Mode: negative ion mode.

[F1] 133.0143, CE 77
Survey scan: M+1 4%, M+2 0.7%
{"mz_array": [41.003, 43.019, 71.014, 72.993, 89.024, 115.004, 133.014], "intensity_array": [46, 123, 569, 165, 58, 1000, 375], "assignment": ["C2HO- (loss of C2H4O4)", "C2H3O- (loss of C2H2O4)", "C3H3O2- (loss of CH2O3)", "C2HO3- (loss of C2H4O2)", "C3H5O3- (loss of CO2)", "C4H3O4- (loss of H2O)", "C4H5O5- (precursor)"]}
Which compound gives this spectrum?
Level 2: Malic acid | C4H6O5 | [M-H]- | O=C(O)CC(O)C(=O)O. Retention time: 871 s.

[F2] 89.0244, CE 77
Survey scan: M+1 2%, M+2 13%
{"mz_array": [41.004, 43.019, 59.014, 89.024], "intensity_array": [105, 484, 92, 1000], "assignment": ["C2HO- (loss of CH4O2)", "C2H3O- (loss of CH2O2)", "C2H3O2- (loss of CH2O)", "C3H5O3- (precursor)"]}
What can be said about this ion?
Composition C3H5O3-; not identified further. Confidence 1.00. Retention time: 871 s.

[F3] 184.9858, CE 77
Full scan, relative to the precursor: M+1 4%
{"mz_array": [44.025, 62.042, 78.959, 81.979, 96.970, 110.973], "intensity_array": [89, 101, 1000, 95, 713, 113], "assignment": ["", "", "O3P-", "", "H2O4P- (loss of C3H4O3)", ""]}
What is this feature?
Ion C3H6O7P-, likely [M-H]- of C3H7O7P; structure open. Confidence 0.96. Retention time: 864 s.
Structure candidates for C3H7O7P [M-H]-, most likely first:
  3-phosphoglyceric acid, O=C(O)C(O)COP(=O)(O)O: 11%
  2-phosphoglyceric acid, O=C(O)C(CO)OP(=O)(O)O: 11%
  not listed: 78%

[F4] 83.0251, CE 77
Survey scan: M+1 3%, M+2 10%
{"mz_array": [40.007, 41.015, 41.999, 83.025], "intensity_array": [84, 359, 54, 1000], "assignment": ["", "", "CNO- (loss of C2H3N)", "C3H3N2O- (precursor)"]}
Which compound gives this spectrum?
Ion C3H3N2O-, likely [M-H]- of C3H4N2O; structure open. Confidence 0.98. Retention time: 872 s.
Structure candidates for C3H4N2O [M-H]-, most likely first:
  N-cyanoacetamide, CC(=O)NC#N: 32%
  not listed: 68%

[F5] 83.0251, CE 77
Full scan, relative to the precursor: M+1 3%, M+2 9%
{"mz_array": [40.007, 41.015, 41.999, 68.002, 83.025], "intensity_array": [92, 397, 66, 57, 1000], "assignment": ["", "", "CNO- (loss of C2H3N)", "C2N2O-•", "C3H3N2O- (precursor)"]}
Which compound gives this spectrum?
Ion C3H3N2O-, likely [M-H]- of C3H4N2O; structure open. Confidence 0.98. Retention time: 875 s.
Structure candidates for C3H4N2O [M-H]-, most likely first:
  N-cyanoacetamide, CC(=O)NC#N: 43%
  not listed: 57%

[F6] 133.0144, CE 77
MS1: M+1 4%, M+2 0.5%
{"mz_array": [43.019, 71.014, 72.993, 87.009, 89.025, 115.004, 133.014], "intensity_array": [84, 528, 124, 35, 57, 1000, 518], "assignment": ["C2H3O- (loss of C2H2O4)", "C3H3O2- (loss of CH2O3)", "C2HO3- (loss of C2H4O2)", "C3H3O3- (loss of CH2O2)", "C3H5O3- (loss of CO2)", "C4H3O4- (loss of H2O)", "C4H5O5- (precursor)"]}
What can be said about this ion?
Neutral formula C4H6O5 ([M-H]-); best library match Malic acid, SMILES O=C(O)CC(O)C(=O)O. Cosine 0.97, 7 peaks. Retention time: 861 s.

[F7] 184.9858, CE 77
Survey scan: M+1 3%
{"mz_array": [78.959, 83.025, 96.970, 154.151, 184.986], "intensity_array": [1000, 89, 697, 66, 68], "assignment": ["O3P-", "", "H2O4P- (loss of C3H4O3)", "", "C3H6O7P- (precursor)"]}
What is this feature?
Ion C3H6O7P-, likely [M-H]- of C3H7O7P; structure open. Confidence 1.00. Retention time: 872 s.
Structure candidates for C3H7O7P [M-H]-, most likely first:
  3-phosphoglyceric acid, O=C(O)C(O)COP(=O)(O)O: 30%
  2-phosphoglyceric acid, O=C(O)C(CO)OP(=O)(O)O: 30%
  phosphono 2,3-dihydroxypropanoate, O=C(OP(=O)(O)O)C(O)CO: 9%
  not listed: 31%

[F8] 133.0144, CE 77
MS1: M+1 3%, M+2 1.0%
{"mz_array": [41.003, 43.019, 71.014, 72.993, 89.025, 115.004, 133.014], "intensity_array": [40, 119, 624, 164, 82, 1000, 388], "assignment": ["C2HO- (loss of C2H4O4)", "C2H3O- (loss of C2H2O4)", "C3H3O2- (loss of CH2O3)", "C2HO3- (loss of C2H4O2)", "C3H5O3- (loss of CO2)", "C4H3O4- (loss of H2O)", "C4H5O5- (precursor)"]}
Identity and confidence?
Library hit: Malic acid; C4H6O5; [M-H]-; O=C(O)CC(O)C(=O)O. (Organic acids and derivatives / Hydroxy acids and derivatives). Retention time: 878 s.

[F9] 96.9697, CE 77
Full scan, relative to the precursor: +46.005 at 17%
{"mz_array": [69.067, 78.959, 79.958, 96.970], "intensity_array": [58, 1000, 68, 219], "assignment": ["", "O3P- (loss of H2O)", "", "H2O4P- (precursor)"]}
Best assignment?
Composition H2O4P-; not identified further. Possibly formed in the source. Confidence 0.96. Retention time: 867 s.

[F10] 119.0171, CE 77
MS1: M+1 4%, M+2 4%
{"mz_array": [59.967, 60.975, 76.970, 88.913, 101.007, 119.017], "intensity_array": [74, 105, 480, 36, 83, 1000], "assignment": ["", "CHOS- (loss of C3H6O)", "CHO2S- (loss of C3H6)", "", "C4H5OS- (loss of H2O)", "C4H7O2S- (precursor)"]}
Annotation?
Best ion formula, uncertain: C4H7O2S-. Likely class: Sulfonyls. Confidence 0.51. Retention time: 867 s.

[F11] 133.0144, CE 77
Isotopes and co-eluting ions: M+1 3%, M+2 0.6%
{"mz_array": [41.003, 43.019, 71.014, 72.993, 89.025, 115.004, 133.014], "intensity_array": [34, 114, 528, 155, 82, 1000, 399], "assignment": ["C2HO- (loss of C2H4O4)", "C2H3O- (loss of C2H2O4)", "C3H3O2- (loss of CH2O3)", "C2HO3- (loss of C2H4O2)", "C3H5O3- (loss of CO2)", "C4H3O4- (loss of H2O)", "C4H5O5- (precursor)"]}
What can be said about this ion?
Putatively Malic acid (C4H6O5, [M-H]-): O=C(O)CC(O)C(=O)O. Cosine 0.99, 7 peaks. Retention time: 867 s.

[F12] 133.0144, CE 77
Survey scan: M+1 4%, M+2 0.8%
{"mz_array": [41.003, 43.019, 71.014, 72.993, 89.025, 115.004, 133.015], "intensity_array": [34, 114, 566, 135, 79, 1000, 389], "assignment": ["C2HO- (loss of C2H4O4)", "C2H3O- (loss of C2H2O4)", "C3H3O2- (loss of CH2O3)", "C2HO3- (loss of C2H4O2)", "C3H5O3- (loss of CO2)", "C4H3O4- (loss of H2O)", "C4H5O5- (precursor)"]}
Best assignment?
C4H6O5, seen as [M-H]-. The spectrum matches Malic acid, O=C(O)CC(O)C(=O)O (MSI level 2). Retention time: 875 s.

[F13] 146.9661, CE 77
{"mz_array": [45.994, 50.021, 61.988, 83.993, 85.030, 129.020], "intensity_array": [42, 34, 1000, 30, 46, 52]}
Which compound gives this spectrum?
No annotation. Retention time: 878 s.

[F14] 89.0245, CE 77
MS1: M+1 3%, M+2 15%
{"mz_array": [41.003, 43.019, 61.978, 89.024], "intensity_array": [73, 340, 64, 1000], "assignment": ["C2HO- (loss of CH4O2)", "C2H3O- (loss of CH2O2)", "", "C3H5O3- (precursor)"]}
Best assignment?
Composition C3H5O3-; not identified further. Likely class: Hydroxy acids and derivatives. Confidence 1.00. Retention time: 864 s.

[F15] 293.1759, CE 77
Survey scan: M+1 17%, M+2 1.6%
{"mz_array": [50.933, 192.116, 220.148, 221.155, 236.106], "intensity_array": [78, 84, 465, 1000, 483], "assignment": ["", "", "C14H20O2-•", "C14H21O2- (loss of C3H4O2)", "C13H16O4-•"]}
Identity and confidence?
Precursor ion composition C17H25O4-; no structure assigned. Retention time: 862 s.

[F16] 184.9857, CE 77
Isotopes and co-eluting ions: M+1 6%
{"mz_array": [43.926, 78.959, 83.025, 96.970], "intensity_array": [110, 1000, 112, 798], "assignment": ["", "O3P-", "", "H2O4P- (loss of C3H4O3)"]}
What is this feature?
Ion C3H6O7P-, likely [M-H]- of C3H7O7P; structure open. Confidence 0.99. Retention time: 861 s.
Structure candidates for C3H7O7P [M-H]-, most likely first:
  3-phosphoglyceric acid, O=C(O)C(O)COP(=O)(O)O: 30%
  2-phosphoglyceric acid, O=C(O)C(CO)OP(=O)(O)O: 25%
  phosphono 2,3-dihydroxypropanoate, O=C(OP(=O)(O)O)C(O)CO: 7%
  not listed: 38%

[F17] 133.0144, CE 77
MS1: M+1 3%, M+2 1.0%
{"mz_array": [43.019, 71.014, 72.993, 89.025, 115.004, 133.015], "intensity_array": [71, 512, 138, 74, 1000, 542], "assignment": ["C2H3O- (loss of C2H2O4)", "C3H3O2- (loss of CH2O3)", "C2HO3- (loss of C2H4O2)", "C3H5O3- (loss of CO2)", "C4H3O4- (loss of H2O)", "C4H5O5- (precursor)"]}
What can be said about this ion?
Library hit: Malic acid; C4H6O5; [M-H]-; O=C(O)CC(O)C(=O)O. Retention time: 864 s.

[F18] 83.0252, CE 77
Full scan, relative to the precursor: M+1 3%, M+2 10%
{"mz_array": [40.007, 41.015, 41.999, 66.029, 83.025], "intensity_array": [99, 355, 83, 46, 1000], "assignment": ["", "", "CNO- (loss of C2H3N)", "", "C3H3N2O- (precursor)"]}
What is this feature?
Ion C3H3N2O-, likely [M-H]- of C3H4N2O; structure open. Confidence 0.98. Retention time: 864 s.
Structure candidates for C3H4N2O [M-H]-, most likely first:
  N-cyanoacetamide, CC(=O)NC#N: 32%
  not listed: 68%

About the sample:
Acquired on: Thermo Orbitrap Exploris 240
This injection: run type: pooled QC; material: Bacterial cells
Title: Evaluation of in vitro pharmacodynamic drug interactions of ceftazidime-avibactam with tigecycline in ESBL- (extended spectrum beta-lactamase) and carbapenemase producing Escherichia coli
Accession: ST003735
